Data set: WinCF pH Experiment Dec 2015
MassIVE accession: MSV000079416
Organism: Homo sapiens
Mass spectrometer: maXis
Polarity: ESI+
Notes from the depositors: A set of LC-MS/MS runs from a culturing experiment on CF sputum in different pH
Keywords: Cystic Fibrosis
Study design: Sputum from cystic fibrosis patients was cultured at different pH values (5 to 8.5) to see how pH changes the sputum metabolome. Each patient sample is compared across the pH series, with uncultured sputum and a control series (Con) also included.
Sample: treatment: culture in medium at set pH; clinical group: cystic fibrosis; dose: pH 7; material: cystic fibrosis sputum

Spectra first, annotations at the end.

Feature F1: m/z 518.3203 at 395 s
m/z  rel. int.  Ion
479.3295  0.038
465.2677  0.028
460.2500  0.043
459.2463  0.256  C21H41NaO7P+ loss of C3H9N
341.3107  0.025
339.2882  0.062  C21H39O3+ loss of C3H11NNaO4P
335.2560  0.024
313.2773  0.035
305.1490  0.029
259.1410  0.032
258.1105  0.027
244.9375  0.026
239.2328  0.024
187.0549  0.024
184.0721  1.000
146.9797  0.144
125.0007  0.044
104.1070  0.178  C5H14NO+
Feature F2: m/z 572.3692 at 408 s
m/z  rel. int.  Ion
554.3651  0.046
511.4875  0.045
466.9496  0.041
313.7088  0.041
303.2176  0.039
301.1346  0.043
275.2050  0.039
258.1082  0.039
242.2924  0.080
185.0759  0.155
184.0723  1.000
135.0786  0.039
133.0844  0.039
106.0925  0.053
105.1120  0.042
104.1064  0.109  C5H14NO+
98.9880  0.039
95.0876  0.040
Feature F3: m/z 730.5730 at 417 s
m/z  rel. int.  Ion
728.4698  0.075
591.5733  0.076
589.5463  0.054
466.3310  0.050
392.2890  0.116  C20H43NO4P+
367.3120  0.041
366.7826  0.041
340.2917  0.103
339.2879  0.599  C21H39O3+
337.2742  0.082  C21H37O3+
313.2765  0.041
308.2885  0.051
265.2488  0.053
184.0725  1.000
124.9963  0.042
107.0838  0.043
97.0672  0.052
95.0876  0.041
Feature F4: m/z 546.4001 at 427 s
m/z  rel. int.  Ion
488.2803  0.245
487.2792  0.741
403.2323  0.192  C20H35O8+ loss of C9H21N
341.2996  0.256
292.2324  0.210
291.2293  0.778  C19H31O2+
270.3086  0.202
247.2038  0.633  C17H27O+
209.1176  0.272  C12H17O3+
184.0737  0.255
177.1103  0.247
165.0908  0.400  C10H13O2+
147.0803  0.278  C10H11O+
146.9814  0.249
133.0849  1.000
122.0665  0.195
121.0644  0.576  C8H9O+
104.1086  0.255
Feature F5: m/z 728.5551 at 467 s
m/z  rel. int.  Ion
591.5712  0.047  C39H75O3+ loss of C2H4NO4P
590.5648  0.046
589.5545  0.091  C39H73O3+ loss of C2H6NO4P
466.3347  0.073
393.3004  0.051  C24H41O4+
392.2874  0.167
390.2794  0.053  C27H36NO+
363.2901  0.058
340.2920  0.185
339.2876  0.621  C21H39O3+
338.2739  0.063
337.2727  0.230  C21H37O3+
308.3024  0.069
307.2946  0.081
265.2478  0.047
185.0744  0.050
184.0722  1.000
111.1173  0.052  C8H15+
Feature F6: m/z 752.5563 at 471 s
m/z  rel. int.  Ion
749.6194  0.096
710.3638  0.062
613.5573  0.065  C41H73O3+ loss of C2H6NO4P
392.2923  0.074
362.2735  0.064
361.2713  0.331  C23H37O3+
339.2878  0.085  C21H39O3+
337.2732  0.075  C21H37O3+
307.2938  0.081
269.2305  0.073
205.1900  0.055
203.1812  0.059
199.1471  0.075  C15H19+
185.0750  0.177
184.0725  1.000
164.0075  0.093
129.0527  0.069
125.0022  0.081
Feature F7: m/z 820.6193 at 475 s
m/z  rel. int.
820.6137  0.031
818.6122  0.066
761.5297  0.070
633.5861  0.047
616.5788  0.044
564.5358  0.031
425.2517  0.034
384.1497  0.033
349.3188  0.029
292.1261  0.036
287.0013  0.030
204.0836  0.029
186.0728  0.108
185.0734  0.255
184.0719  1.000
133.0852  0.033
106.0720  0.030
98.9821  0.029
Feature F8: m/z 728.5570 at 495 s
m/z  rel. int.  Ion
670.4605  0.028
591.5745  0.033
590.5755  0.039
589.5576  0.065
587.5433  0.035
585.5222  0.048  C39H69O3+ loss of C2H10NO4P
392.2895  0.091  C20H43NO4P+
364.2606  0.033
340.2906  0.115
339.2880  0.492  C21H39O3+
338.2778  0.072
337.2722  0.154  C21H37O3+
313.2708  0.037
307.2993  0.075  C21H39O+
265.2499  0.030
185.0746  0.031
184.0723  1.000
149.1329  0.034
Feature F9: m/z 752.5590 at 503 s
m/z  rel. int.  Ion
749.6232  0.044
748.6227  0.037
614.5627  0.033
612.5437  0.038
611.5412  0.061  C41H71O3+ loss of C2H8NO4P
448.3110  0.031
392.2902  0.076  C20H43NO4P+
362.2761  0.040
361.2724  0.157  C23H37O3+
339.2892  0.069  C21H39O3+
337.2727  0.068  C21H37O3+
307.2961  0.047
186.0784  0.059
185.0750  0.151
184.0725  1.000
146.9813  0.035
118.0857  0.034
109.1010  0.034
Feature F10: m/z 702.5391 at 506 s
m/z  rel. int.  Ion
659.2860  0.023
565.5338  0.023
564.5350  0.095  C36H70NO3+ loss of C3H7O4P
563.5390  0.027
562.4876  0.055
561.4867  0.041  C36H65O4+ loss of C3H12NO3P
517.3928  0.020
364.2616  0.036
340.2910  0.051
339.2859  0.175  C21H39O3+
338.2720  0.047
337.2709  0.104  C21H37O3+
313.2730  0.033
279.2643  0.027
225.2159  0.022
185.0746  0.051
184.0721  1.000
109.1027  0.020
Feature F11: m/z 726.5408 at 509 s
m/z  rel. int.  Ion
589.5515  0.084  C39H73O3+ loss of C2H4NO4P
587.5423  0.089
585.5237  0.101  C39H69O3+ loss of C2H8NO4P
392.2897  0.308  C20H43NO4P+
391.2692  0.077
365.3059  0.117
363.2875  0.091  C23H39O3+
339.2882  1.000  C21H39O3+
338.2768  0.166
337.2715  0.673  C21H37O3+
307.2974  0.176  C21H39O+
305.2982  0.078
263.2337  0.082
185.0766  0.133
184.0719  0.414
151.1470  0.084  C11H19+
135.1174  0.108  C10H15+
123.1159  0.083  C9H15+
Feature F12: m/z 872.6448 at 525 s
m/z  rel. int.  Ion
872.6484  0.157  C52H91NO7P+ (precursor)
870.6539  0.079
814.6574  0.080
812.5538  0.103
810.6000  0.085
522.5740  0.124
492.4040  0.071  C30H54NO4+
369.2995  0.094  C22H41O4+
366.2763  0.070
365.1320  0.107
332.9628  0.066
327.1483  0.081
291.2332  0.076
185.0710  0.088
184.0710  1.000
183.9870  0.069
104.1056  0.070  C5H14NO+
97.1005  0.075  C7H13+
Feature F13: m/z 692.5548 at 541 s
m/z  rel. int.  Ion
692.5558  0.066  C38H79NO7P+ (precursor)
551.4937  0.122
550.5003  0.056
549.4863  0.221  C35H65O4+ loss of C3H14NO3P
549.3674  0.057
490.4565  0.057
482.3414  0.058
412.6505  0.062
394.2523  0.062
295.1512  0.070
224.0360  0.063
185.0752  0.154
184.0731  1.000
166.1725  0.057
161.1324  0.057  C12H17+
152.1101  0.056
137.0659  0.072
97.1016  0.068  C7H13+
Feature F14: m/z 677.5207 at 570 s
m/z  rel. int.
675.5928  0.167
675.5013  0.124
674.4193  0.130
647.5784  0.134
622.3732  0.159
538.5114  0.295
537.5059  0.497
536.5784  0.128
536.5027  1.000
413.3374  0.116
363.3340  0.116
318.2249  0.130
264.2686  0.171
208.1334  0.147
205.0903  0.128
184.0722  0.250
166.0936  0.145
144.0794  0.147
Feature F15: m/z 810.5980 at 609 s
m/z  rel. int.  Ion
810.5986  0.171  C44H86NNaO8P+ (precursor)
808.5861  0.048
751.5281  0.063
749.5069  0.028
628.5316  0.026
627.5328  0.036
625.5211  0.022
605.5511  0.025
389.3011  0.019
363.2862  0.020
362.2739  0.021
361.2676  0.022
337.2717  0.037
263.2436  0.030
207.9953  0.166
185.0740  0.059
184.0724  1.000
146.9809  0.074  C2H5NaO4P+
Feature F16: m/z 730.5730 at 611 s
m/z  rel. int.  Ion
591.5709  0.049  C39H75O3+ loss of C2H6NO4P
590.5552  0.063
589.5527  0.154  C39H73O3+ loss of C2H8NO4P
393.2964  0.046
392.2904  0.207  C20H43NO4P+
340.2892  0.304
339.2870  0.914  C21H39O3+
338.2719  0.049
337.2711  0.183  C21H37O3+
313.2755  0.080
308.2991  0.089
307.2934  0.053
289.2888  0.043  C21H37+
265.2502  0.089  C18H33O+
184.0718  1.000
155.0081  0.047
123.1179  0.045
107.0864  0.044
Feature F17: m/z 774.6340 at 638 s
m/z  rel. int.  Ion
774.6331  0.113  C44H89NO7P+ (precursor)
772.5162  0.046
536.4090  0.033
493.4028  0.033
467.5382  0.045
466.5327  0.102  C32H68N+
361.2677  0.037
310.2090  0.037
279.2787  0.040
185.0756  0.165
184.0723  1.000
183.9443  0.040
168.1235  0.038
167.1095  0.037
166.0979  0.114
164.0051  0.055
123.1138  0.032
93.0654  0.032
Feature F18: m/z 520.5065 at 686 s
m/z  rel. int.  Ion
518.5609  0.248
518.5242  0.216
517.4193  0.146
464.5201  0.187  C32H66N+ loss of C2O2
458.3888  0.155
299.3046  0.185
284.3050  0.144
283.2738  0.142
282.3170  0.304
282.2747  0.180
270.3149  0.203  C18H40N+
266.2796  0.191
265.2717  0.390
264.2653  1.000
254.2813  0.221
253.2700  0.133
205.1896  0.140
111.0779  0.135

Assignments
F1 (518.3203): Ion formula C24H50NNaO7P+; adduct and structure open.
F2 (572.3692): lysophosphatidylcholine; LPC 22:4; C30H54NO7P; [M+H]+. The chain is known only by its carbons and double bonds.
F3 (730.5730): Ion formula C41H81NO7P+; adduct and structure open. Class: Glycerophospholipids. Confidence 1.00.
F4 (546.4001): Ion formula C29H56NO8+; adduct and structure open. Confidence 0.95.
F5 (728.5551): Ion formula C41H79NO7P+; adduct and structure open. Class: Glycerophospholipids. Confidence 1.00.
F6 (752.5563): Ion formula C43H79NO7P+; adduct and structure open.
F7 (820.6193): Level 3: PC O-40:6 | C48H86NO7P | [M+H]+.
F8 (728.5570): Ion formula C41H79NO7P+; adduct and structure open.
F9 (752.5590): Ion formula C43H79NO7P+; adduct and structure open.
F10 (702.5391): Ion formula C39H77NO7P+; adduct and structure open.
F11 (726.5408): Ion formula C41H77NO7P+; adduct and structure open. Class: Glycerophospholipids. Confidence 0.99.
F12 (872.6448): Level 3: PC O-44:8 | C52H90NO7P | [M+H]+.
F13 (692.5548): ether phosphatidylcholine; PC O-30:0; C38H78NO7P; [M+H]+. Only the total of carbons and double bonds is known.
F14 (677.5207): No confident match or formula.
F15 (810.5980): Ion formula C44H86NNaO8P+; adduct and structure open. Confidence 0.95.
F16 (730.5730): Ion formula C41H81NO7P+; adduct and structure open. Confidence 0.99.
F17 (774.6340): Level 3: PC O-36:1 | C44H88NO7P | [M+H]+.
F18 (520.5065): Head-group and chain ions give ceramide: Cer 18:1;O2/16:0, C34H67NO3, [M+H-H2O]+.
